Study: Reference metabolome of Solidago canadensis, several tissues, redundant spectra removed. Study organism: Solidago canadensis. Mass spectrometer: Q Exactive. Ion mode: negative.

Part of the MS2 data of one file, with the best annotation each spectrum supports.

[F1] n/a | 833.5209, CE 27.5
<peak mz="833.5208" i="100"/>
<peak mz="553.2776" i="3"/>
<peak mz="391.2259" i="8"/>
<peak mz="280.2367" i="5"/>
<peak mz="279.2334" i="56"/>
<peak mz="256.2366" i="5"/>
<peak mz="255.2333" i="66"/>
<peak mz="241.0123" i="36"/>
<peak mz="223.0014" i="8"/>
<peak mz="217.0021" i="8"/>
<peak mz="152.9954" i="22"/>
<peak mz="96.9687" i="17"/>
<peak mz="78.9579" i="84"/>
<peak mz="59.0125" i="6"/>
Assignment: phosphatidylinositol; PI 16:0_18:2; C43H79O13P; [M-H]-. Chain lengths come from the fragments; sn-positions and double-bond positions are open.
Assigned peaks: 152.9954: C3H6O5P-; 223.0014: C6H8O7P-; 241.0123: C6H10O8P-; 255.2333: C16H31O2-; 279.2334: C18H31O2-; 391.2259: C19H36O6P-; 553.2776: C25H46O11P-; 833.5208: C43H78O13P- (precursor)

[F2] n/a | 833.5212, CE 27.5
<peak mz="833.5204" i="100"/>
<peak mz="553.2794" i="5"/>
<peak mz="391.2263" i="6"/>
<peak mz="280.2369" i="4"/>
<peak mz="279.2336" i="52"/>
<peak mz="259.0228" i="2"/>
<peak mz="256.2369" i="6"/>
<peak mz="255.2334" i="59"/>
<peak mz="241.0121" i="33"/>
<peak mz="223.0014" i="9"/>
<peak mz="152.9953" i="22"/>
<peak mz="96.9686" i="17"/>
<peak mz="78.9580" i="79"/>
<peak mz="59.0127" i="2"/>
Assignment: Head-group and chain ions give phosphatidylinositol: PI 16:0_18:2, C43H79O13P, [M-H]-.
Assigned peaks: 152.9953: C3H6O5P-; 223.0014: C6H8O7P-; 241.0121: C6H10O8P-; 255.2334: C16H31O2-; 279.2336: C18H31O2-; 391.2263: C19H36O6P-; 553.2794: C25H46O11P-; 833.5204: C43H78O13P- (precursor)

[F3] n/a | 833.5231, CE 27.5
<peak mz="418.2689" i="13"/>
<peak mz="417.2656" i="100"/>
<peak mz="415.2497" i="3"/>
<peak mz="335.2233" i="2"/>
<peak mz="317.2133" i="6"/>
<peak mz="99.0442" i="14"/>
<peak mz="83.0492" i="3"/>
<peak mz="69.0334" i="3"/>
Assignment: Unassigned.

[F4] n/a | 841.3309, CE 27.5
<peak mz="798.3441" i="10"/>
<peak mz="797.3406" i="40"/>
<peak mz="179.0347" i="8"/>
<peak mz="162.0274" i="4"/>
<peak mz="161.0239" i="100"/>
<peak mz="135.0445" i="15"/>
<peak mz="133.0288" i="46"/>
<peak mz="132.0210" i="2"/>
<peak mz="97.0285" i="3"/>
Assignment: Unassigned.

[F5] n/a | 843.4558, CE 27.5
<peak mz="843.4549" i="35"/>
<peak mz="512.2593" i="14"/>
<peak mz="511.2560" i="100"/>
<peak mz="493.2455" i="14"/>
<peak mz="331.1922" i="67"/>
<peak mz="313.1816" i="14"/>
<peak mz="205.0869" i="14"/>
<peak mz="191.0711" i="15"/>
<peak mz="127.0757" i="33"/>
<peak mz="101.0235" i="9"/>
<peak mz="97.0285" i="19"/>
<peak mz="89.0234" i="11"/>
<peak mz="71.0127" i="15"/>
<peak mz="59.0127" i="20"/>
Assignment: Unassigned.

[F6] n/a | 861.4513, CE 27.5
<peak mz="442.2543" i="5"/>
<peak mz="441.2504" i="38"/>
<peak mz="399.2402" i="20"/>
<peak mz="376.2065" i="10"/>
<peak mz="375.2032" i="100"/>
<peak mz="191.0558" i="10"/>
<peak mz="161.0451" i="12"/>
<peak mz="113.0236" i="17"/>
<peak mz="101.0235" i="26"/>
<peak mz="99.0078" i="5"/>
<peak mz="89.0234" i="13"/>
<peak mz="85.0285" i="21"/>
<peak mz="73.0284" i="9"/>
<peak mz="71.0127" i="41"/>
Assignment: Composition C42H69O18-; not identified further.
Assigned peaks: 161.0451: C6H9O5-; 191.0558: C7H11O6-; 375.2032: C18H31O8-; 399.2402: C21H35O7-; 441.2504: C23H37O8-

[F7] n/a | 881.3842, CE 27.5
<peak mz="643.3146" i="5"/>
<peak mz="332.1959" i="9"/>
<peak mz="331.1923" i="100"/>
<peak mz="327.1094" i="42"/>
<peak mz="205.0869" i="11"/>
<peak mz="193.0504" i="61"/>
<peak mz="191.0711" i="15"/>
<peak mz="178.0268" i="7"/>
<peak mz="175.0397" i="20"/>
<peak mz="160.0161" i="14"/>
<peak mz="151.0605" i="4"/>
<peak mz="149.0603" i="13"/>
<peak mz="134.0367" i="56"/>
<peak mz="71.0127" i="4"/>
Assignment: Unknown.

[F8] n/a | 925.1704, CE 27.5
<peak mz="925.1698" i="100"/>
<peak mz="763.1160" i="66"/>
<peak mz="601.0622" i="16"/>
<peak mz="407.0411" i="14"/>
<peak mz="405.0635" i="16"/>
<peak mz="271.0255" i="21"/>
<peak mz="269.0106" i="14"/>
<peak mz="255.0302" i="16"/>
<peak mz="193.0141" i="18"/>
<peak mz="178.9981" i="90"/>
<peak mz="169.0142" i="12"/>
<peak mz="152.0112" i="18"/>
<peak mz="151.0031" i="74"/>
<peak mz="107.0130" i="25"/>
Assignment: Ion C42H37O24-, likely [M-H]- of C42H38O24; structure open.
Assigned peaks: 152.0112: C7H4O4-•; 169.0142: C7H5O5-; 193.0141: C9H5O5-; 405.0635: C22H13O8-; 407.0411: C21H11O9-; 601.0622: C30H17O14-; 763.1160: C36H27O19-; 925.1698: C42H37O24- (precursor)

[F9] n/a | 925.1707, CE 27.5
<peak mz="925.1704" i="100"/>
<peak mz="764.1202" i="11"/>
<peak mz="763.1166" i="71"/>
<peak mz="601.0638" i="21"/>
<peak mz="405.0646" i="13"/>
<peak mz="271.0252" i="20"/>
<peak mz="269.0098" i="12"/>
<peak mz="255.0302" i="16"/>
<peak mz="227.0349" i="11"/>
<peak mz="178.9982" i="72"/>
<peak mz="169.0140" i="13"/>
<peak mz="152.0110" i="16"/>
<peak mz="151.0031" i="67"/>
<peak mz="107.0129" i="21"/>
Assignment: Ion C42H37O24-, likely [M-H]- of C42H38O24; structure open.
Assigned peaks: 152.0110: C7H4O4-•; 169.0140: C7H5O5-; 227.0349: C13H7O4-; 601.0638: C30H17O14-; 763.1166: C36H27O19-; 925.1704: C42H37O24- (precursor)

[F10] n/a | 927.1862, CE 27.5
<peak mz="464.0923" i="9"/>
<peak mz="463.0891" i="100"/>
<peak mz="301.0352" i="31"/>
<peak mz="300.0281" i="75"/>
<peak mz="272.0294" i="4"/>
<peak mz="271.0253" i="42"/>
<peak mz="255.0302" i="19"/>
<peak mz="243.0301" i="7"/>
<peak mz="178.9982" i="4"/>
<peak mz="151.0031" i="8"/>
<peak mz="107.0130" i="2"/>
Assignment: Composition C42H39O24-; not identified further.
Assigned peaks: 243.0301: C13H7O5-; 300.0281: C15H8O7-•; 301.0352: C15H9O7-; 463.0891: C21H19O12-

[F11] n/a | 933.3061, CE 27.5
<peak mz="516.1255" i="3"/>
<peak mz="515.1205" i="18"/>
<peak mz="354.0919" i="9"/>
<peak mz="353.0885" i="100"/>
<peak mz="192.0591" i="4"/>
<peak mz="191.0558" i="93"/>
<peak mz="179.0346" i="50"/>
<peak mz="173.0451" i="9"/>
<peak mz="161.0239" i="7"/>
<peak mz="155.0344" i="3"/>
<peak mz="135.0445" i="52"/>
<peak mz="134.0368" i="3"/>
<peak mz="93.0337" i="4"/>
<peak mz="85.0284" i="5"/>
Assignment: Unknown.

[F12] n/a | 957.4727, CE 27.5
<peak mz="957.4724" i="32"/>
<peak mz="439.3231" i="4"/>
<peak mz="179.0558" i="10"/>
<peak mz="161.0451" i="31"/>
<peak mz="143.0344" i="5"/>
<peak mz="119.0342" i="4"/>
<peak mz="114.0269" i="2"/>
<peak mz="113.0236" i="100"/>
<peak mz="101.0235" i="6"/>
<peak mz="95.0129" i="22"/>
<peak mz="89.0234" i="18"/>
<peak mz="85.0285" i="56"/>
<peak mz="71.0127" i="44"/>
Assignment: Not annotated.

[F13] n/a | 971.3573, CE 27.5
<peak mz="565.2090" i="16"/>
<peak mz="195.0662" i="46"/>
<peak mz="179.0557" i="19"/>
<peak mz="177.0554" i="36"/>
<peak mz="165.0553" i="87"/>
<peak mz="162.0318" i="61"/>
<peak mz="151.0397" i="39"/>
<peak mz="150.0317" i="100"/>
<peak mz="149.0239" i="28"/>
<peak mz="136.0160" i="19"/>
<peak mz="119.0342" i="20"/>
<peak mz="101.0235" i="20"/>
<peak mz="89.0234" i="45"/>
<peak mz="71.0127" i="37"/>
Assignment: Ion C48H59O21-, likely [M-H]- of C48H60O21; structure open.
Assigned peaks: 136.0160: C7H4O3-•; 149.0239: C8H5O3-; 150.0317: C8H6O3-•; 151.0397: C8H7O3-; 162.0318: C9H6O3-•; 165.0553: C9H9O3-; 177.0554: C10H9O3-; 179.0557: C6H11O6-; 195.0662: C10H11O4-; 565.2090: C31H33O10-
Chance of each structure for C48H60O21 [M-H]-: 0.10 COc1cc(C(O)C(CO)Oc2c(OC)cc(C3OCC4C(c5cc(OC)c(OC(COC6OC(CO)C(O)C(O)C6O)C(O)c6ccc(O)c(OC)c6)c(OC)c5)OCC34)cc2OC)ccc1O (in silico); 0.03 COc1cc(C(O)C(CO)Oc2c(OC)cc(C3OCC4C(c5cc(OC)c(OC(CO)C(OC6OC(CO)C(O)C(O)C6O)c6ccc(O)c(OC)c6)c(OC)c5)OCC34)cc2OC)ccc1O (in silico); 0.87 other

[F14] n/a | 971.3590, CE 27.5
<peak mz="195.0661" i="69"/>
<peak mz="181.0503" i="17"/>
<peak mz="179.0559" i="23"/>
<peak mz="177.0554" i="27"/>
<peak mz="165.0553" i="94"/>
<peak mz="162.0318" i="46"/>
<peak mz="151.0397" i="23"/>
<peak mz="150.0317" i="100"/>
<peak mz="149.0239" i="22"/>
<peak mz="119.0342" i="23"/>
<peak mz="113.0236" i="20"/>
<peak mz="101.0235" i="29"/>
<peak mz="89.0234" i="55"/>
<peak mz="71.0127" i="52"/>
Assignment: Ion C48H59O21-, likely [M-H]- of C48H60O21; structure open. Class: Lignan glycosides.
Assigned peaks: 149.0239: C8H5O3-; 150.0317: C8H6O3-•; 151.0397: C8H7O3-; 162.0318: C9H6O3-•; 165.0553: C9H9O3-; 177.0554: C10H9O3-; 179.0559: C6H11O6-; 181.0503: C9H9O4-; 195.0661: C10H11O4-
Chance of each structure for C48H60O21 [M-H]-: 0.10 COc1cc(C(O)C(CO)Oc2c(OC)cc(C3OCC4C(c5cc(OC)c(OC(COC6OC(CO)C(O)C(O)C6O)C(O)c6ccc(O)c(OC)c6)c(OC)c5)OCC34)cc2OC)ccc1O (in silico); 0.03 COc1cc(C(O)C(CO)Oc2c(OC)cc(C3OCC4C(c5cc(OC)c(OC(CO)C(OC6OC(CO)C(O)C(O)C6O)c6ccc(O)c(OC)c6)c(OC)c5)OCC34)cc2OC)ccc1O (in silico); 0.87 other
